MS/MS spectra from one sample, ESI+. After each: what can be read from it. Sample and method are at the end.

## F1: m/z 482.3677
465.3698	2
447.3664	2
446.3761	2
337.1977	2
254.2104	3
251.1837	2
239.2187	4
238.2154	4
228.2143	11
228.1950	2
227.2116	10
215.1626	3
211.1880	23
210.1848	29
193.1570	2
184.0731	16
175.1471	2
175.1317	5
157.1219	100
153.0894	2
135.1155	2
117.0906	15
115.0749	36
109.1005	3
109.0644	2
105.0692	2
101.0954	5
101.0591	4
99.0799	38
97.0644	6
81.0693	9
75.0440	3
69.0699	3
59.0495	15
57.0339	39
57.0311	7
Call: Composition C24H52NO8+; not identified further. Likely class: Organooxygen compounds. RT = 530 s.
Peak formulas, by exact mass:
  210.1848: C13H24NO+
  184.0731: C9H12O4+•
  175.1317: C9H19O3+
  157.1219: C9H17O2+
  117.0906: C6H13O2+
  115.0749: C6H11O2+
  101.0954: C6H13O+
  101.0591: C5H9O2+
  99.0799: C6H11O+
  97.0644: C6H9O+
  81.0693: C6H9+
  59.0495: C3H7O+
  57.0339: C3H5O+

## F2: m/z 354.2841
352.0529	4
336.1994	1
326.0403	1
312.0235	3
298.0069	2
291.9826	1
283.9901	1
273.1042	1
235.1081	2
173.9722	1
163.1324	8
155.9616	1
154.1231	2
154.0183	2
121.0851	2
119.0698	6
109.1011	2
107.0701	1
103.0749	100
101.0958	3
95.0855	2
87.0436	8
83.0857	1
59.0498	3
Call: C17H40NO6+; most likely C17H36O6 as [M+NH4]+. No structure assigned. Likely class: Organooxygen compounds. RT = 533 s.
Peak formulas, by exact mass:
  163.1324: C8H19O3+ loss of C9H21NO3
  119.0698: C5H11O3+
  103.0749: C5H11O2+
  87.0436: C4H7O2+
Structure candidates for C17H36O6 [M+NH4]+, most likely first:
  CCCCOCCOCCOCOCCOCCOCCCC (0.42)
  other (0.58)

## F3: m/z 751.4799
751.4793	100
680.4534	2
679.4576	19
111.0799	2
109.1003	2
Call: Composition C44H68N2O6P+; not identified further. RT = 543 s.
Peak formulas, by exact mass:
  751.4793: C44H68N2O6P+ precursor
  679.4576: C41H64N2O4P+ loss of C3H4O2
  111.0799: C7H11O+
  109.1003: C8H13+

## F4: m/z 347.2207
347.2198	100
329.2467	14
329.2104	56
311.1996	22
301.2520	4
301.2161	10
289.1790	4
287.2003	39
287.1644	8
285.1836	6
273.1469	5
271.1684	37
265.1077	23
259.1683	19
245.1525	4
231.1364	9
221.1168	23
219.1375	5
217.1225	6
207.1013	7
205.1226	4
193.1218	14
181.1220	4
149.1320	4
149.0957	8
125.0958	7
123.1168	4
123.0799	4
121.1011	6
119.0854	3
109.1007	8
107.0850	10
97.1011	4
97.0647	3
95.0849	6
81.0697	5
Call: Composition C21H31O4+; not identified further. RT = 558 s.
Peak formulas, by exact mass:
  347.2198: C21H31O4+ precursor
  329.2104: C21H29O3+ loss of H2O
  311.1996: C21H27O2+ loss of 2 H2O
  301.2161: C20H29O2+ loss of CH2O2
  289.1790: C18H25O3+ loss of C3H6O
  287.2003: C19H27O2+ loss of C2H4O2
  285.1836: C19H25O2+ loss of C2H6O2
  273.1469: C17H21O3+ loss of C4H10O
  271.1684: C18H23O2+ loss of C3H8O2
  259.1683: C17H23O2+ loss of C4H8O2
  245.1525: C16H21O2+ loss of C5H10O2
  231.1364: C15H19O2+ loss of C6H12O2
  221.1168: C13H17O3+ loss of C8H14O
  219.1375: C14H19O2+ loss of C7H12O2
  217.1225: C14H17O2+ loss of C7H14O2
  207.1013: C12H15O3+ loss of C9H16O
  205.1226: C13H17O2+ loss of C8H14O2
  193.1218: C12H17O2+ loss of C9H14O2
  181.1220: C11H17O2+ loss of C10H14O2
  149.1320: C11H17+ loss of C10H14O4
  149.0957: C10H13O+ loss of C11H18O3
  125.0958: C8H13O+
  123.1168: C9H15+
  123.0799: C8H11O+
  121.1011: C9H13+
  119.0854: C9H11+
  109.1007: C8H13+
  107.0850: C8H11+
  97.1011: C7H13+
  97.0647: C6H9O+
  95.0849: C7H11+
  81.0697: C6H9+

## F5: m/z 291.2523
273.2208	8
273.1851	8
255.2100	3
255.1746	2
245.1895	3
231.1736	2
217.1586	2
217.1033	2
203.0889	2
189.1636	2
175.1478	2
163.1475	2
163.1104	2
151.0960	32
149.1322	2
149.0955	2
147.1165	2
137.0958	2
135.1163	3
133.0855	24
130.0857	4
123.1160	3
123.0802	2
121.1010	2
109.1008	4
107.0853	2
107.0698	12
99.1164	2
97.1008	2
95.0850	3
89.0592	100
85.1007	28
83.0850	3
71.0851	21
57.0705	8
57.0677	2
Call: C16H35O4+; most likely C16H34O4 as [M+H]+. No structure assigned. Likely class: Organooxygen compounds. RT = 566 s.
Peak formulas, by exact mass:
  151.0960: C6H15O4+ loss of C10H20
  107.0698: C4H11O3+ loss of C12H24O
  85.1007: C6H13+
  71.0851: C5H11+
  57.0705: C4H9+
Structure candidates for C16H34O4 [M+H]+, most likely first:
  2-[2-(2-decoxyethoxy)ethoxy]ethanol, CCCCCCCCCCOCCOCCOCCO (0.30)
  2-[2-[2-(8-methylnonoxy)ethoxy]ethoxy]ethanol, CC(C)CCCCCCCOCCOCCOCCO (0.16)
  2-[2-[2-(7-methylnonoxy)ethoxy]ethoxy]ethanol, CCC(C)CCCCCCOCCOCCOCCO (0.06)
  2-[2-[2-(3-methylnonoxy)ethoxy]ethoxy]ethanol, CCCCCCC(C)CCOCCOCCOCCO (0.06)
  other (0.42)

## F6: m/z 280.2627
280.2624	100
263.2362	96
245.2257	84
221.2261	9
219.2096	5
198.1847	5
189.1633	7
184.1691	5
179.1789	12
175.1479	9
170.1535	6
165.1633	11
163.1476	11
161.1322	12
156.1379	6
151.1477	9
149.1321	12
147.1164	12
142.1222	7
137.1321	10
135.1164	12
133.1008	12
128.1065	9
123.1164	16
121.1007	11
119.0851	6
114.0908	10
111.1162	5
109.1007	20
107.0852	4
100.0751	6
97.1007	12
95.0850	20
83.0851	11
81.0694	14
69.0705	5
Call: Composition C18H34NO+; not identified further. RT = 569 s.
Peak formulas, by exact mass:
  280.2624: C18H34NO+ precursor
  263.2362: C18H31O+ loss of NH3
  245.2257: C18H29+ loss of H2O + NH3
  221.2261: C16H29+ loss of C2H5NO
  219.2096: C16H27+ loss of C2H7NO
  198.1847: C12H24NO+ loss of C6H10
  184.1691: C11H22NO+ loss of C7H12
  179.1789: C13H23+ loss of C5H11NO
  170.1535: C10H20NO+ loss of C8H14
  165.1633: C12H21+ loss of C6H13NO
  163.1476: C12H19+ loss of C6H15NO
  156.1379: C9H18NO+ loss of C9H16
  151.1477: C11H19+ loss of C7H15NO
  149.1321: C11H17+ loss of C7H17NO
  147.1164: C11H15+ loss of C7H19NO
  142.1222: C8H16NO+ loss of C10H18
  137.1321: C10H17+ loss of C8H17NO
  135.1164: C10H15+ loss of C8H19NO
  133.1008: C10H13+ loss of C8H21NO
  128.1065: C7H14NO+ loss of C11H20
  123.1164: C9H15+ loss of C9H19NO
  121.1007: C9H13+ loss of C9H21NO
  119.0851: C9H11+ loss of C9H23NO
  114.0908: C6H12NO+ loss of C12H22
  111.1162: C8H15+ loss of C10H19NO
  109.1007: C8H13+ loss of C10H21NO
  107.0852: C8H11+ loss of C10H23NO
  100.0751: C5H10NO+ loss of C13H24
  97.1007: C7H13+ loss of C11H21NO
  95.0850: C7H11+ loss of C11H23NO
  83.0851: C6H11+ loss of C12H23NO
  81.0694: C6H9+ loss of C12H25NO
  69.0705: C5H9+

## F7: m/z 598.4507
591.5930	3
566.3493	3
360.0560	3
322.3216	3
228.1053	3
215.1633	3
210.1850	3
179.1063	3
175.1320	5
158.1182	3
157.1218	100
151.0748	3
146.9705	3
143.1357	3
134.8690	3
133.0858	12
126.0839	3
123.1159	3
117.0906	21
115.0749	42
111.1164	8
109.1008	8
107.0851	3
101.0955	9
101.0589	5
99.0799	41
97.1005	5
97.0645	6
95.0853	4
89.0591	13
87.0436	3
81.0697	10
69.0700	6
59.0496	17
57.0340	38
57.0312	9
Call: C30H64NO10+; most likely C30H60O10 as [M+NH4]+. No structure assigned. Likely class: Organooxygen compounds. RT = 571 s.
Peak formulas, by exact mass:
  175.1320: C9H19O3+
  157.1218: C9H17O2+
  133.0858: C6H13O3+
  117.0906: C6H13O2+
  115.0749: C6H11O2+
  111.1164: C8H15+
  109.1008: C8H13+
  101.0955: C6H13O+
  101.0589: C5H9O2+
  99.0799: C6H11O+
  97.1005: C7H13+
  97.0645: C6H9O+
  95.0853: C7H11+
  89.0591: C4H9O2+
  81.0697: C6H9+
  69.0700: C5H9+
  59.0496: C3H7O+
  57.0340: C3H5O+
Structure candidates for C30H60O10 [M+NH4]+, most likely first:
  C=CCOC(C)COC(C)COC(C)COC(C)COC(C)COC(C)COC(C)COC(C)COC(C)CO (in silico) (0.09)
  C=CCOCC(C)OCC(C)OCC(C)OCC(C)OCC(C)OCC(C)OCC(C)OCC(C)OCC(C)O (in silico) (0.08)
  other (0.83)

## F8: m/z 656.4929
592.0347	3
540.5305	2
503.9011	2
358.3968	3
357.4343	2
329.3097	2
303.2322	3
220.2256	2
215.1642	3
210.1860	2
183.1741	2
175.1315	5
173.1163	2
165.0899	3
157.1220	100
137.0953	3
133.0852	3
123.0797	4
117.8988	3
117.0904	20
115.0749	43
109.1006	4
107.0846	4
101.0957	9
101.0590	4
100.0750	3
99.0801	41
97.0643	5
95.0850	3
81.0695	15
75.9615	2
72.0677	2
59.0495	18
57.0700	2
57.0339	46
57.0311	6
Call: C33H70NO11+; most likely C33H66O11 as [M+NH4]+. No structure assigned. Likely class: Organooxygen compounds. RT = 586 s.
Peak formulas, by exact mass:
  175.1315: C9H19O3+
  157.1220: C9H17O2+
  123.0797: C8H11O+
  117.0904: C6H13O2+
  115.0749: C6H11O2+
  109.1006: C8H13+
  101.0957: C6H13O+
  101.0590: C5H9O2+
  99.0801: C6H11O+
  97.0643: C6H9O+
  81.0695: C6H9+
  59.0495: C3H7O+
  57.0339: C3H5O+
Structure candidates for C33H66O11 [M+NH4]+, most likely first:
  C=CCOC(C)COC(C)COC(C)COC(C)COC(C)COC(C)COC(C)COC(C)COC(C)COC(C)CO (in silico) (0.09)
  C=CCOCC(C)OCC(C)OCC(C)OCC(C)OCC(C)OCC(C)OCC(C)OCC(C)OCC(C)OCC(C)O (in silico) (0.08)
  C=CCOCCCOCCCOCCCOCCCOCCCOCCCOCCCOCCCOCCCOCC(C)O (0.04)
  CCC(C)(C)C(=O)OCC(C)OCC(C)OCC(C)OCC(C)OCC(C)OCC(C)OCC(C)OCC(C)OCC(C)O (0.03)
  other (0.76)

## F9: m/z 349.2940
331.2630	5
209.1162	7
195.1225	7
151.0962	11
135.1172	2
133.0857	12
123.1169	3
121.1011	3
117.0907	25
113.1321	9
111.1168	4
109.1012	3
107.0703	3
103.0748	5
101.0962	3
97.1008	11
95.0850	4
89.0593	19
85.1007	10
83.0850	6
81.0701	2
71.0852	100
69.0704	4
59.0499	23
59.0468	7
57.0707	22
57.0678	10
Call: C19H41O5+; most likely C19H40O5 as [M+H]+. No structure assigned. Likely class: Organooxygen compounds. RT = 587 s.
Peak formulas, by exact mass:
  195.1225: C8H19O5+ loss of C11H22
  151.0962: C6H15O4+ loss of C13H26O
  117.0907: C6H13O2+
  113.1321: C8H17+
  103.0748: C5H11O2+
  97.1008: C7H13+
  95.0850: C7H11+
  85.1007: C6H13+
  83.0850: C6H11+
  71.0852: C5H11+
  59.0499: C3H7O+
  57.0707: C4H9+

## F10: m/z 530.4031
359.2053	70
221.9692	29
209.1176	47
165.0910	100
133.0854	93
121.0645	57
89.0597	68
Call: C29H56NO7+; most likely C29H52O7 as [M+NH4]+. No structure assigned. RT = 599 s.
Peak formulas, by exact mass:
  359.2053: C18H31O7+ loss of C11H25N
  165.0910: C10H13O2+
  121.0645: C8H9O+

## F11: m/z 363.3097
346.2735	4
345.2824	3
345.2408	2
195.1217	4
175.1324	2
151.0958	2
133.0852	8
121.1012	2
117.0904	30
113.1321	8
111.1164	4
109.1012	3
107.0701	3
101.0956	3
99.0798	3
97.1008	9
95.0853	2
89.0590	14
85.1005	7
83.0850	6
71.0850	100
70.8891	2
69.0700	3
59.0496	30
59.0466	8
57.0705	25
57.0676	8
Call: C20H43O5+; most likely C20H42O5 as [M+H]+. No structure assigned. RT = 606 s.
Peak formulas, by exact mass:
  195.1217: C8H19O5+ loss of C12H24
  117.0904: C6H13O2+
  113.1321: C8H17+
  97.1008: C7H13+
  85.1005: C6H13+
  83.0850: C6H11+
  71.0850: C5H11+
  59.0496: C3H7O+
  57.0705: C4H9+
Structure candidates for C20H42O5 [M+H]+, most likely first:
  CCCCC(CC)COCC(C)OCC(C)OCC(C)OCC(C)O (0.24)
  CCCCCCCCOCC(C)OCC(C)OCC(C)OCC(C)O (0.18)
  CCCCC(CC)COC(C)COC(C)COC(C)COC(C)CO (0.06)
  3,6,9,12-Tetraoxatetracosan-1-ol, CCCCCCCCCCCCOCCOCCOCCOCCO (0.06)
  2-[2-[2-(2-octoxypropoxy)propoxy]propoxy]propan-1-ol, CCCCCCCCOC(C)COC(C)COC(C)COC(C)CO (0.05)
  other (0.41)

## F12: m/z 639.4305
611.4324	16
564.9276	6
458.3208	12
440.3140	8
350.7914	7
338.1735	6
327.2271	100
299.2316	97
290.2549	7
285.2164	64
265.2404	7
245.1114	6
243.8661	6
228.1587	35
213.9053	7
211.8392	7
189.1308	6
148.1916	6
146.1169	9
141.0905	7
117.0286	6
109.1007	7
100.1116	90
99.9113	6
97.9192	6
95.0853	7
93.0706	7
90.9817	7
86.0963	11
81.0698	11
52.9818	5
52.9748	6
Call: C33H59N4O8+; most likely C33H58N4O8 as [M+H]+. No structure assigned. RT = 617 s.
Peak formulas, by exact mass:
  458.3208: C23H44N3O6+ loss of C10H15NO2
  338.1735: C21H24NO3+
  327.2271: C17H31N2O4+
  299.2316: C16H31N2O3+
  285.2164: C15H29N2O3+
  245.1114: C10H17N2O5+
  228.1587: C12H22NO3+
  146.1169: C7H16NO2+
  141.0905: C8H13O2+
  117.0286: C3H5N2O3+
  109.1007: C8H13+
  100.1116: C6H14N+
  95.0853: C7H11+
  86.0963: C5H12N+
  81.0698: C6H9+
Structure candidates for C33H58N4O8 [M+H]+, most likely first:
  Sporidesmolide-I, CC(C)CC1N=C(O)C(C(C)C)N=C(O)C(C(C)C)OC(=O)C(CC(C)C)N(C)C(=O)C(C(C)C)N=C(O)C(C(C)C)OC1=O (0.30)
  CC(C)CC1NC(=O)C(C(C)C)NC(=O)CC(C)COC(=O)C(CC(C)C)N(C)C(=O)C(C(C)C)NC(=O)C(C(C)C)OC1=O (0.15)
  other (0.55)

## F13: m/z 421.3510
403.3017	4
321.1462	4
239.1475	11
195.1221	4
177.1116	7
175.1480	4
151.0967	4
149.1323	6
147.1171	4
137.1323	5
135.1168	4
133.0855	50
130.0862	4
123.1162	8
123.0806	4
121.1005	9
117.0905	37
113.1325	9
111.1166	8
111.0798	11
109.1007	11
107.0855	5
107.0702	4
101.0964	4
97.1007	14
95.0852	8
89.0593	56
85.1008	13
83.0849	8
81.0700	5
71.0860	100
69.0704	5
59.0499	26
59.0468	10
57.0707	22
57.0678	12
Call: C23H49O6+; most likely C23H48O6 as [M+H]+. No structure assigned. Likely class: Organooxygen compounds. RT = 623 s.
Peak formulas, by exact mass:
  239.1475: C10H23O6+ loss of C13H26
  195.1221: C8H19O5+
  151.0967: C6H15O4+
  149.1323: C11H17+
  137.1323: C10H17+
  135.1168: C10H15+
  123.1162: C9H15+
  123.0806: C8H11O+
  121.1005: C9H13+
  117.0905: C6H13O2+
  113.1325: C8H17+
  111.1166: C8H15+
  111.0798: C7H11O+
  109.1007: C8H13+
  107.0855: C8H11+
  107.0702: C4H11O3+
  101.0964: C6H13O+
  97.1007: C7H13+
  95.0852: C7H11+
  85.1008: C6H13+
  83.0849: C6H11+
  81.0700: C6H9+
  71.0860: C5H11+
  69.0704: C5H9+
  59.0499: C3H7O+
Structure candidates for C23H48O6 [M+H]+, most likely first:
  CCCCCCCCOCC(C)OCC(C)OCC(C)OCC(C)OCC(C)O (in silico) (0.06)
  CCCCCCCCOC(C)COC(C)COC(C)COC(C)COC(C)CO (0.05)
  CCCCC(CC)COCC(C)OCC(C)OCC(C)OCC(C)OCC(C)O (in silico) (0.04)
  other (0.85)

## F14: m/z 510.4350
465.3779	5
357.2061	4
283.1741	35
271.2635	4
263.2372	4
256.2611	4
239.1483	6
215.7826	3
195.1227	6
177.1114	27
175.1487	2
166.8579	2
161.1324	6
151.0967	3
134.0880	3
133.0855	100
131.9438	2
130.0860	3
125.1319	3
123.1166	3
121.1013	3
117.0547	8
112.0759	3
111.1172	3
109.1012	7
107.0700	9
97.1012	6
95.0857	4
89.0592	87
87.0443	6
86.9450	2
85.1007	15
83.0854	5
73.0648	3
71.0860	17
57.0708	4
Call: C27H60NO7+; most likely C27H56O7 as [M+NH4]+. No structure assigned. Likely class: Organooxygen compounds. RT = 625 s.
Peak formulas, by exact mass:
  465.3779: C25H53O7+ loss of C2H7N
  283.1741: C12H27O7+
  239.1483: C10H23O6+
  195.1227: C8H19O5+
  161.1324: C12H17+
  117.0547: C5H9O3+
  109.1012: C8H13+
  107.0700: C4H11O3+
  97.1012: C7H13+
  95.0857: C7H11+
  87.0443: C4H7O2+
  85.1007: C6H13+
  83.0854: C6H11+
  71.0860: C5H11+
Structure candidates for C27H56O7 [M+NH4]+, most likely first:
  CCCCCCCCCCCCCCCOCCOCCOCCOCCOCCOCCO (0.50)
  other (0.50)

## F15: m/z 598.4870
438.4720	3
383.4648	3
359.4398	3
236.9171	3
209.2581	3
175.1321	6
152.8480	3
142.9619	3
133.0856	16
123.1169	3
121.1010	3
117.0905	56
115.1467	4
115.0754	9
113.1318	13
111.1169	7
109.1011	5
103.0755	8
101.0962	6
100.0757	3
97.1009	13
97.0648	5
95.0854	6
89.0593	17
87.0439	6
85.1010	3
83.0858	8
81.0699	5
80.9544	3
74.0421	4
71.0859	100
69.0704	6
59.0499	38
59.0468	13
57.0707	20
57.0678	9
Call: C31H68NO9+; most likely C31H64O9 as [M+NH4]+. No structure assigned. RT = 644 s.
Peak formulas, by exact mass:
  175.1321: C9H19O3+
  117.0905: C6H13O2+
  115.0754: C6H11O2+
  113.1318: C8H17+
  111.1169: C8H15+
  109.1011: C8H13+
  103.0755: C5H11O2+
  101.0962: C6H13O+
  97.1009: C7H13+
  97.0648: C6H9O+
  95.0854: C7H11+
  87.0439: C4H7O2+
  83.0858: C6H11+
  81.0699: C6H9+
  71.0859: C5H11+
  69.0704: C5H9+
  59.0499: C3H7O+
  57.0707: C4H9+

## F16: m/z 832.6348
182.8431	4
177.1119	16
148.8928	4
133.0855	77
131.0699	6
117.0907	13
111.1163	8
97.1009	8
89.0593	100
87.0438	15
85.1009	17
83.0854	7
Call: C42H90NO14+; most likely C42H86O14 as [M+NH4]+. No structure assigned. Likely class: Organooxygen compounds. RT = 661 s.
Peak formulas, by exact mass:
  177.1119: C8H17O4+
  133.0855: C6H13O3+
  131.0699: C6H11O3+
  117.0907: C6H13O2+
  111.1163: C8H15+
  97.1009: C7H13+
  89.0593: C4H9O2+
  87.0438: C4H7O2+
  85.1009: C6H13+
  83.0854: C6H11+
Structure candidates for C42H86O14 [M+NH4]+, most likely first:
  CCCCCCCCCCCCCCCCOCCOCCOCCOCCOCCOCCOCCOCCOCCOCCOCCOCCOCCO (0.30)
  other (0.70)

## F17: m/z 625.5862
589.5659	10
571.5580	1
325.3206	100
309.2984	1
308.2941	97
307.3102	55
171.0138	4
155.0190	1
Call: Composition C38H77N2O4+; not identified further. Likely class: Fatty Acyls. RT = 669 s.
Peak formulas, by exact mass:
  589.5659: C38H73N2O2+ loss of 2 H2O
  325.3206: C20H41N2O+
  308.2941: C20H38NO+
  307.3102: C20H39N2+

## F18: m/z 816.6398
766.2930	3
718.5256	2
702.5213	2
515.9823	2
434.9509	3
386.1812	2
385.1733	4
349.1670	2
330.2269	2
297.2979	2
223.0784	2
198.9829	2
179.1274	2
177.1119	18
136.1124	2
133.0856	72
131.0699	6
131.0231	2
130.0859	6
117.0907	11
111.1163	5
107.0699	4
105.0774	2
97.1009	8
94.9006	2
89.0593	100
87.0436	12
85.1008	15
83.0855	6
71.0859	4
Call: C42H90NO13+; most likely C42H86O13 as [M+NH4]+. No structure assigned. RT = 690 s.
Peak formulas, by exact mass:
  177.1119: C8H17O4+
  133.0856: C6H13O3+
  131.0699: C6H11O3+
  117.0907: C6H13O2+
  111.1163: C8H15+
  107.0699: C4H11O3+
  97.1009: C7H13+
  89.0593: C4H9O2+
  87.0436: C4H7O2+
  85.1008: C6H13+
  83.0855: C6H11+
Structure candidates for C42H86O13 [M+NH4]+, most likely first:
  CCCCCCCCCCCCCCCCCCOCCOCCOCCOCCOCCOCCOCCOCCOCCOCCOCCOCCO (0.30)
  other (0.70)

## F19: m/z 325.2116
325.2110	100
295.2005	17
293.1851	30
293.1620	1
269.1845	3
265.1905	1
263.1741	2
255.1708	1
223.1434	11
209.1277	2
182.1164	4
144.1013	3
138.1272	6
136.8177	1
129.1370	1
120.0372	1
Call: Composition C17H29N2O4+; not identified further. RT = 741 s.
Peak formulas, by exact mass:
  325.2110: C17H29N2O4+ precursor
  295.2005: C16H27N2O3+ loss of CH2O
  293.1851: C16H25N2O3+ loss of CH4O
  269.1845: C14H25N2O3+ loss of C3H4O
  263.1741: C15H23N2O2+ loss of C2H6O2
  223.1434: C12H19N2O2+ loss of C5H10O2
  209.1277: C11H17N2O2+ loss of C6H12O2
  182.1164: C10H16NO2+ loss of C7H13NO2
  144.1013: C7H14NO2+ loss of C10H15NO2
  138.1272: C9H16N+ loss of C8H13NO4

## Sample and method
Source given for the study: environmental samples
Acquired on: LTQ Orbitrap Elite
Material: sea spray aerosol on filter
Project: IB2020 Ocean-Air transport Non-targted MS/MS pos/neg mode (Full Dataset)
